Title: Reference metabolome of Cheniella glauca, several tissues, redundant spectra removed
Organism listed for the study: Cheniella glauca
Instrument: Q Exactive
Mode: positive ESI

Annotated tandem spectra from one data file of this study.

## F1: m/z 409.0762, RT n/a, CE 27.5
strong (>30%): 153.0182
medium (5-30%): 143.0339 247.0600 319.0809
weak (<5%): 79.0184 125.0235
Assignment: Composition C18H17O11+; not identified further.
Assigned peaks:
- 79.0184: C5H3O+
- 143.0339: C6H7O4+
- 153.0182: C7H5O4+
- 247.0600: C13H11O5+
- 319.0809: C16H15O7+ loss of C2H2O4

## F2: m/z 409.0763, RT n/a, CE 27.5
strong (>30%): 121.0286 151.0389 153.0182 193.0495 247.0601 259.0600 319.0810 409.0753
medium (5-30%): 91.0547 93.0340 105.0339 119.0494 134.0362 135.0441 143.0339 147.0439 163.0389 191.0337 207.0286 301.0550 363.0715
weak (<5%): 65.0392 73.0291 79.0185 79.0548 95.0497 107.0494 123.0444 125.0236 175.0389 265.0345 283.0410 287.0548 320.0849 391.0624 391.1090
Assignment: Composition C18H17O11+; not identified further.
Assigned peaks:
- 73.0291: C3H5O2+
- 79.0185: C5H3O+
- 91.0547: C7H7+
- 93.0340: C6H5O+
- 95.0497: C6H7O+
- 105.0339: C7H5O+
- 119.0494: C8H7O+
- 121.0286: C7H5O2+
- 134.0362: C8H6O2+•
- 135.0441: C8H7O2+
- 143.0339: C6H7O4+
- 147.0439: C9H7O2+
- 151.0389: C8H7O3+
- 153.0182: C7H5O4+
- 163.0389: C9H7O3+
- 175.0389: C10H7O3+
- 191.0337: C10H7O4+
- 193.0495: C10H9O4+
- 207.0286: C10H7O5+
- 247.0601: C13H11O5+
- 259.0600: C14H11O5+
- 301.0550: C12H13O9+
- 319.0810: C16H15O7+ loss of C2H2O4
- 363.0715: C17H15O9+ loss of CH2O2
- 409.0753: precursor

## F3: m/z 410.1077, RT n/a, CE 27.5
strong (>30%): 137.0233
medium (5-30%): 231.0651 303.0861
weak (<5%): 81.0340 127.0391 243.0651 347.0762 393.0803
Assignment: Likely formula C18H16O10 ([M+NH4]+, ion C18H20NO10+).
Assigned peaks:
- 137.0233: C7H5O3+
- 231.0651: C13H11O4+
- 303.0861: C16H15O6+
- 347.0762: C17H15O8+ loss of CH5NO2

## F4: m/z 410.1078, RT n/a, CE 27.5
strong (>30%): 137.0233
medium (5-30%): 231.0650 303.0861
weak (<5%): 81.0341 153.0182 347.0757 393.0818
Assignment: Likely formula C18H16O10 ([M+NH4]+, ion C18H20NO10+).
Assigned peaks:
- 137.0233: C7H5O3+
- 231.0650: C13H11O4+
- 303.0861: C16H15O6+

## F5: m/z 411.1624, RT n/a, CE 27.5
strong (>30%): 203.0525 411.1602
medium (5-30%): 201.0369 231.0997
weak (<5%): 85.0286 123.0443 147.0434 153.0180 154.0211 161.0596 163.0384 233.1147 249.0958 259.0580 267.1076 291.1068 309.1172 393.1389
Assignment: Likely formula C18H28O9 ([M+Na]+, ion C18H28NaO9+).
Assigned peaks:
- 123.0443: C7H7O2+
- 153.0180: C7H5O4+
- 201.0369: C6H10NaO6+
- 203.0525: C6H12NaO6+
- 231.0997: C12H16NaO3+
- 233.1147: C12H18NaO3+
- 267.1076: C10H19O8+
- 291.1068: C12H19O8+
- 309.1172: C12H21O9+
- 411.1602: precursor
